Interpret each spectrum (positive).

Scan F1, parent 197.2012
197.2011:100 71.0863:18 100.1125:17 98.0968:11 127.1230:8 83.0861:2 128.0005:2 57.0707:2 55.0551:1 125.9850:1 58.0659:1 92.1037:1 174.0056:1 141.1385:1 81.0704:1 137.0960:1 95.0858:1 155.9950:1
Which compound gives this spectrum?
Composition C12H25N2+; not identified further. Eluted at 3.8 min. CE 30.
Peak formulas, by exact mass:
  55.0551 = C4H7+
  57.0707 = C4H9+
  58.0659 = C3H8N+
  71.0863 = C5H11+
  81.0704 = C6H9+
  83.0861 = C6H11+
  95.0858 = C7H11+
  98.0968 = C6H12N+
  100.1125 = C6H14N+
  127.1230 = C7H15N2+
  141.1385 = C8H17N2+
  197.2011 = C12H25N2+ precursor

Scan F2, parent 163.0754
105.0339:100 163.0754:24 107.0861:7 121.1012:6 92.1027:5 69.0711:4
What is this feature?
Composition C10H11O2+; not identified further. Eluted at 3.5 min. CE 30.
Possible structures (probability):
  Allyl benzoate, C=CCOC(=O)c1ccccc1 as [M+H]+ (0.23)
  Benzoylacetone, CC(=O)CC(=O)c1ccccc1 as [M+H]+ (0.15)
  3-hydroxypropyl benzoate, O=C(OCCCO)c1ccccc1 as [M+H-H2O]+ (0.05)
  not listed (0.57)
Peak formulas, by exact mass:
  105.0339 = C7H5O+
  107.0861 = C8H11+
  163.0754 = C10H11O2+ precursor

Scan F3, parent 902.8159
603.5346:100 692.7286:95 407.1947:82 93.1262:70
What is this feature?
Composition C57H108NO6+; not identified further. Class: Glycerolipids. Eluted at 3.7 min. CE 30.
Peak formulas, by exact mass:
  603.5346 = C39H71O4+
  692.7286 = C46H94NO2+

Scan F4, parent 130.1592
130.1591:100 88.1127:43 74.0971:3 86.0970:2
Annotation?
Composition C8H20N+; not identified further. Class: Organonitrogen compounds. Eluted at 3.5 min. CE 30.
Peak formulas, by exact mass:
  74.0971 = C4H12N+
  88.1127 = C5H14N+
  130.1591 = C8H20N+ precursor

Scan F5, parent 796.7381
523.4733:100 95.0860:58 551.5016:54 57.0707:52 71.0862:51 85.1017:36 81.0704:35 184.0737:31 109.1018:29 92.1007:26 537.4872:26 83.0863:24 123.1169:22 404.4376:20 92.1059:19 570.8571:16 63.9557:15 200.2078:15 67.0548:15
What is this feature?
Level 3: TG 46:0 | C49H94O6 | [M+NH4]+. Eluted at 3.7 min. CE 30.
Peak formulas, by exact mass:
  57.0707 = C4H9+
  67.0548 = C5H7+
  71.0862 = C5H11+
  81.0704 = C6H9+
  83.0863 = C6H11+
  85.1017 = C6H13+
  95.0860 = C7H11+
  109.1018 = C8H13+
  123.1169 = C9H15+
  523.4733 = C33H63O4+

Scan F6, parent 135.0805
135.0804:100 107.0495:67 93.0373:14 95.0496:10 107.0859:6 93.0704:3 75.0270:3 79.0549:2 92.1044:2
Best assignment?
Composition C9H11O+; not identified further. Class: Phenol ethers. Eluted at 4.0 min. CE 30.
Peak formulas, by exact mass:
  93.0704 = C7H9+
  95.0496 = C6H7O+
  107.0495 = C7H7O+
  107.0859 = C8H11+
  135.0804 = C9H11O+ precursor

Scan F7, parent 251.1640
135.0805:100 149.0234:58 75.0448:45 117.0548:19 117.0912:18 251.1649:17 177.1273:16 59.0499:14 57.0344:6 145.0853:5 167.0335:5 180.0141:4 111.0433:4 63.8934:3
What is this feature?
Composition C15H23O3+; not identified further. May be an in-source fragment. Eluted at 3.9 min. CE 30.
Peak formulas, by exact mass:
  57.0344 = C3H5O+
  59.0499 = C3H7O+
  75.0448 = C3H7O2+
  117.0548 = C5H9O3+
  117.0912 = C6H13O2+
  135.0805 = C9H11O+
  177.1273 = C12H17O+
  251.1649 = C15H23O3+ precursor

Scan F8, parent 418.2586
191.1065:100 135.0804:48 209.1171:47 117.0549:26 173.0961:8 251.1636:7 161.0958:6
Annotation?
Ion C24H36NO5+, likely [M+NH4]+ of C24H32O5; structure open. Class: Benzene and substituted derivatives. Eluted at 3.8 min. CE 30.
Possible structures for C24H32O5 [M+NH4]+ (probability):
  CCCOCC(O)COc1ccc(C(C)(C)c2ccc(OCC3CO3)cc2)cc1 (0.27)
  CC(C)OCC(O)COc1ccc(C(C)(C)c2ccc(OCC3CO3)cc2)cc1 (in silico) (0.16)
  not listed (0.57)
Peak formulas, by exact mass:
  117.0549 = C5H9O3+
  135.0804 = C9H11O+
  161.0958 = C11H13O+
  173.0961 = C12H13O+
  191.1065 = C12H15O2+
  209.1171 = C12H17O3+

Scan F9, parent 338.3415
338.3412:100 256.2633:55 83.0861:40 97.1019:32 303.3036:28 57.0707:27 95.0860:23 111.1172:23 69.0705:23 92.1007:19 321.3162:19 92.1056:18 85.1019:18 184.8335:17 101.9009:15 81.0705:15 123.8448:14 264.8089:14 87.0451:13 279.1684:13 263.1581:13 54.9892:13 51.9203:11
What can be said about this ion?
Composition C22H44NO+; not identified further. Eluted at 3.8 min. CE 30.
Peak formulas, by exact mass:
  57.0707 = C4H9+
  69.0705 = C5H9+
  81.0705 = C6H9+
  83.0861 = C6H11+
  85.1019 = C6H13+
  95.0860 = C7H11+
  97.1019 = C7H13+
  111.1172 = C8H15+
  256.2633 = C16H34NO+
  321.3162 = C22H41O+
  338.3412 = C22H44NO+ precursor

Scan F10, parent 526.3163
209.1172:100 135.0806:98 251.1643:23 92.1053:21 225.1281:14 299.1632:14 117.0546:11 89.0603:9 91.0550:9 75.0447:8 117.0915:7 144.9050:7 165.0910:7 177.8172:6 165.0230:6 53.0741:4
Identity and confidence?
Ion C31H44NO6+, likely [M+NH4]+ of C31H40O6; structure open. Eluted at 3.8 min. CE 30.
Possible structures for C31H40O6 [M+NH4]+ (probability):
  CC(C)OCC(O)COc1ccc(C(C)(C)c2ccc(OCC(O)COCc3ccccc3)cc2)cc1 (in silico) (0.21)
  not listed (0.79)
Peak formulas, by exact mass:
  75.0447 = C3H7O2+
  91.0550 = C7H7+
  117.0546 = C5H9O3+
  117.0915 = C6H13O2+
  135.0806 = C9H11O+
  165.0910 = C10H13O2+
  209.1172 = C12H17O3+
  225.1281 = C16H17O+
  251.1643 = C15H23O3+

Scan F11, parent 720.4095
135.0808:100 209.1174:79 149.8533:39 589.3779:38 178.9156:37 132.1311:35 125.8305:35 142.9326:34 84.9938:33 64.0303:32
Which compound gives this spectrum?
Not annotated. Eluted at 3.9 min. CE 30.

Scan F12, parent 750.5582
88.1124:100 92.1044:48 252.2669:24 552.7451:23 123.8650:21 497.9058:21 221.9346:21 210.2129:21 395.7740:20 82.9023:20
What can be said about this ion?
No confident match or formula. Eluted at 4.0 min. CE 30.

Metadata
Sample origin: Homo sapiens
Acquired on: Thermo Q Exactive Orbitrap
Material: cultured CD34+-derived reticulocytes
Extract: MeOH:MeCN:H2O (5:3:2)
Method: lipidomics, positive mode
Data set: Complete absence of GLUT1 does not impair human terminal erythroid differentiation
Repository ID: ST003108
